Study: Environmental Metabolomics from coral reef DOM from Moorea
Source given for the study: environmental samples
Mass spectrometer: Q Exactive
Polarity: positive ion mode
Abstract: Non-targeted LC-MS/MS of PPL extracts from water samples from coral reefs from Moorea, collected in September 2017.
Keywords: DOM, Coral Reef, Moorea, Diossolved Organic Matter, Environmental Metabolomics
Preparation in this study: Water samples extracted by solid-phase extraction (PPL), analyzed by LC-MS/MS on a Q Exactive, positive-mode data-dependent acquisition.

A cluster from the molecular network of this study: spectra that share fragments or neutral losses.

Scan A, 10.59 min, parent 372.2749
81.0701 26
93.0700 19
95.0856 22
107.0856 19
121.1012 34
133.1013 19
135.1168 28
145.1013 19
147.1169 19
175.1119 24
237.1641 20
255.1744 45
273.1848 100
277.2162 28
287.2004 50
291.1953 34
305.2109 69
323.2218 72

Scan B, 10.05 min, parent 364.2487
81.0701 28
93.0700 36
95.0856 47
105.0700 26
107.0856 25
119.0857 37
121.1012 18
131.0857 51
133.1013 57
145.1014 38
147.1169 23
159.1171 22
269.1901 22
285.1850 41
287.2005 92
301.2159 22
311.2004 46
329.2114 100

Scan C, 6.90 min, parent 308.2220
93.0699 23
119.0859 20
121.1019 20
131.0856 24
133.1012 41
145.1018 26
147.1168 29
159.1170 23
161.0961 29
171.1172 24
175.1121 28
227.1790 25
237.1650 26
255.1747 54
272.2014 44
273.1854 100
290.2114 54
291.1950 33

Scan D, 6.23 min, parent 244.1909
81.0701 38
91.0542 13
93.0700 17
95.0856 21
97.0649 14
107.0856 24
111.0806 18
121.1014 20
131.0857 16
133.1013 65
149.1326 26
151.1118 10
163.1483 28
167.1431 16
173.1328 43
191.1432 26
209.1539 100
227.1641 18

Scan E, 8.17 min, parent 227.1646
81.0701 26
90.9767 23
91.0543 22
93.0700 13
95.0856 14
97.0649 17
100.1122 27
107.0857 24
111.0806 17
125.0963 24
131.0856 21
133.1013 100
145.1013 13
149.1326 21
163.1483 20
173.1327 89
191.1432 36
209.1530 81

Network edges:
D - E: 17.0264 (+H3N)
C - D: 64.0311 (+C5H4)
A - C: 64.0529 (+C2H8O2)
B - C: 56.0266 (+C3H4O)

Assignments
D: Tentative: 2-(6-hydroxy-6-methyloctyl)-2H-furan-5-one (C13H22O3, [M+NH4]+), CCC(C)(O)CCCCCC1C=CC(=O)O1, or a close isomer. The isomer 2-(7-hydroxy-6-methyloctyl)-2H-furan-5-one (CC(O)C(C)CCCCCC1C=CC(=O)O1) fits about as well. Compound class: Organoheterocyclic compounds / Dihydrofurans.
E: The ion is C13H23O3+.
C: The ion is C18H30NO3+.
A: Likely formula C20H34O5 ([M+NH4]+, ion C20H38NO5+). Confidence 0.99.
B: The ion is C21H34NO4+.
